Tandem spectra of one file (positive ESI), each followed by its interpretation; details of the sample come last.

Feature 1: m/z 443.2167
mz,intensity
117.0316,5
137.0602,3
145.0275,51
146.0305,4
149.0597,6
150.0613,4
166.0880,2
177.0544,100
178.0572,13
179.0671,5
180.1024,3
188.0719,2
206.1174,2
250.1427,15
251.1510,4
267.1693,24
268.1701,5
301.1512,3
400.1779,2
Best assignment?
Ion formula C24H31N2O6+; adduct and structure open. RT 295 s.
Annotated peaks: m/z 267.1693 C14H23N2O3+ | m/z 250.1427 C14H20NO3+ | m/z 177.0544 C10H9O3+ | m/z 149.0597 C9H9O2+ | m/z 145.0275 C9H5O2+

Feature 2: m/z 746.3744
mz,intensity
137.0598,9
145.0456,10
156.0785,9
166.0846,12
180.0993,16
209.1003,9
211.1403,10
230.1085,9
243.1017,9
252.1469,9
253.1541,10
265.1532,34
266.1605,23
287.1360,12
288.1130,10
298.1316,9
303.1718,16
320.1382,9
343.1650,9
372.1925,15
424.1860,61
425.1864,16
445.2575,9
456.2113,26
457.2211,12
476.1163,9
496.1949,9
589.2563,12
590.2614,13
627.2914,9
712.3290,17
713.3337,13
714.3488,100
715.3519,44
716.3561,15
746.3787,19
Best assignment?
Level 4: C39H46F3N9O3 | [M+H]+. RT 332 s.
Annotated peaks: m/z 746.3787 C39H47F3N9O3+ (precursor) | m/z 714.3488 C38H43F3N9O2+ (loss of CH4O) | m/z 712.3290 C38H41F3N9O2+ (loss of CH6O) | m/z 476.1163 C22H13F3N9O+ | m/z 298.1316 C10H14F2N9+ | m/z 253.1541 C13H21N2O3+ | m/z 252.1469 C8H19FN5O3+ | m/z 243.1017 C15H15O3+ | m/z 209.1003 C7H12F3N4+

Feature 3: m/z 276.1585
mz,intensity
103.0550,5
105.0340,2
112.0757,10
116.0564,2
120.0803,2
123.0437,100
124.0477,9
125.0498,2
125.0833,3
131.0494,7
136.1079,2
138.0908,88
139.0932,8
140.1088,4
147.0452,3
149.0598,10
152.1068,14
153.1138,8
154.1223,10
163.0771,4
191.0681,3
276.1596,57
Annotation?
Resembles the [M+H]+ spectrum of Piperanine (O=C(C=CCCc1ccc2c(c1)OCO2)N1CCCCC1, m/z 288.1594); the precursor differs by -C. Formula C16H21NO3, [M+H]+. The link is tentative. RT 323 s.
Annotated peaks: m/z 276.1596 C16H22NO3+ (precursor) | m/z 154.1223 C9H16NO+ | m/z 152.1068 C9H14NO+ | m/z 149.0598 C9H9O2+ | m/z 138.0908 C8H12NO+ | m/z 131.0494 C9H7O+ | m/z 123.0437 C7H7O2+ | m/z 112.0757 C6H10NO+

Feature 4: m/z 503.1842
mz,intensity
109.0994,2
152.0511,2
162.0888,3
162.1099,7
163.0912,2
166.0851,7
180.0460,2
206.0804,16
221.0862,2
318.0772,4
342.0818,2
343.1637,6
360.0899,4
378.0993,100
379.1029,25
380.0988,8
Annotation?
No annotation. RT 350 s.

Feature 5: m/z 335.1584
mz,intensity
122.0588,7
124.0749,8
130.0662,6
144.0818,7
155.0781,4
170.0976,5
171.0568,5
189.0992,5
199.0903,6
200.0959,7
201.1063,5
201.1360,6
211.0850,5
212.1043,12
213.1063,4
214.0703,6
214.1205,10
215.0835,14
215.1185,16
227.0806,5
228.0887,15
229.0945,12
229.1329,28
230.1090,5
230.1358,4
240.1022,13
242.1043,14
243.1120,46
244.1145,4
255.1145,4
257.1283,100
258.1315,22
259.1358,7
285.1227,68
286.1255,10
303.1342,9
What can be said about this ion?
C17H23N2O5+; most likely C17H22N2O5 as [M+H]+. No structure assigned. RT 294 s.
Annotated peaks: m/z 303.1342 C16H19N2O4+ (loss of CH4O) | m/z 285.1227 C16H17N2O3+ (loss of CH6O2) | m/z 257.1283 C15H17N2O2+ (loss of C2H6O3) | m/z 243.1120 C14H15N2O2+ (loss of C3H8O3) | m/z 242.1043 C14H14N2O2+• | m/z 240.1022 C15H14NO2+ (loss of C2H9NO3) | m/z 229.1329 C14H17N2O+ | m/z 229.0945 C10H15NO5+• | m/z 228.0887 C13H12N2O2+• | m/z 214.0703 C9H12NO5+ | m/z 212.1043 C11H16O4+• | m/z 124.0749 C7H10NO+ | m/z 122.0588 C7H8NO+

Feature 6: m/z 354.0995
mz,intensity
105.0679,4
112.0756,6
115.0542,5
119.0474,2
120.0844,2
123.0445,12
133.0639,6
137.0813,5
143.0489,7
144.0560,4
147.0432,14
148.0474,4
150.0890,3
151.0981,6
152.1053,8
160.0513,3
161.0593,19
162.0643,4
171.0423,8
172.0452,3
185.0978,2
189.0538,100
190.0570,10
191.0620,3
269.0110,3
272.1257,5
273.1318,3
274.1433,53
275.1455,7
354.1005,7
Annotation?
C16H20NO6S+; most likely C16H19NO6S as [M+H]+. No structure assigned. RT 318 s.
Ranked candidates for C16H19NO6S [M+H]+: O=C(C=CC=Cc1ccc(O)c(OS(=O)(=O)O)c1)N1CCCCC1 (in silico): 8% | O=C(C=CC=Cc1ccc(OS(=O)(=O)O)c(O)c1)N1CCCCC1 (in silico): 7% | not listed: 85%
Annotated peaks: m/z 354.1005 C16H20NO6S+ (precursor) | m/z 274.1433 C16H20NO3+ (loss of SO3) | m/z 189.0538 C11H9O3+ | m/z 161.0593 C10H9O2+ | m/z 147.0432 C9H7O2+ | m/z 143.0489 C10H7O+ | m/z 137.0813 C5H13O4+ | m/z 133.0639 C9H9O+ | m/z 123.0445 C7H7O2+ | m/z 115.0542 C9H7+ | m/z 112.0756 C6H10NO+

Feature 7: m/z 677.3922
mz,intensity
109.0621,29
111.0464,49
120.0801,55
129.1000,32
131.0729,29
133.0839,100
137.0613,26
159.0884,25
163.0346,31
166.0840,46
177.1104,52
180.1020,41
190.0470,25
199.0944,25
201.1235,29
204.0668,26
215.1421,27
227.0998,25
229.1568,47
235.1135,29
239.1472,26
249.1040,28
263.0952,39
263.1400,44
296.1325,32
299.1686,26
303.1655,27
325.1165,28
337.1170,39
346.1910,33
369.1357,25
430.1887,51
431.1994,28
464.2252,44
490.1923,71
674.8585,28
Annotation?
Not annotated. RT 300 s.

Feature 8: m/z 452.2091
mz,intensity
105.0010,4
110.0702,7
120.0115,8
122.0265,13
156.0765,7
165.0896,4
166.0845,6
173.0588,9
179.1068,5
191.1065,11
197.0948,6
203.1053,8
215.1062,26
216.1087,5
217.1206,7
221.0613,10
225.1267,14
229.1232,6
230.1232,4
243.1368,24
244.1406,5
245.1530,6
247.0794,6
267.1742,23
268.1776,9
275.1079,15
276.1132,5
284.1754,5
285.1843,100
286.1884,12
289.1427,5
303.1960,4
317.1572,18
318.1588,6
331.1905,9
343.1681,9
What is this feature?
C23H34NO6S+; most likely C23H33NO6S as [M+H]+. No structure assigned. RT 342 s.
Annotated peaks: m/z 331.1905 C20H27O4+ | m/z 317.1572 C19H25O2S+ | m/z 289.1427 C17H21O4+ | m/z 285.1843 C19H25O2+ | m/z 267.1742 C19H23O+ | m/z 245.1530 C16H21O2+ | m/z 243.1368 C16H19O2+ | m/z 225.1267 C16H17O+ | m/z 217.1206 C14H17O2+ | m/z 215.1062 C14H15O2+ | m/z 203.1053 C13H15O2+ | m/z 197.0948 C14H13O+ | m/z 191.1065 C12H15O2+ | m/z 179.1068 C11H15O2+ | m/z 173.0588 C11H9O2+ | m/z 165.0896 C10H13O2+ | m/z 122.0265 C3H8NO2S+ | m/z 120.0115 C3H6NO2S+ | m/z 105.0010 C3H5O2S+

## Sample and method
Listed for the study as a whole: Homo sapiens, Rattus norvegicus
Instrument: maXis
Preparation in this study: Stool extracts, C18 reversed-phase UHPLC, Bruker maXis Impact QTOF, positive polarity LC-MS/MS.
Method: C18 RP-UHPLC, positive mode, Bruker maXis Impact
Material: stool
Data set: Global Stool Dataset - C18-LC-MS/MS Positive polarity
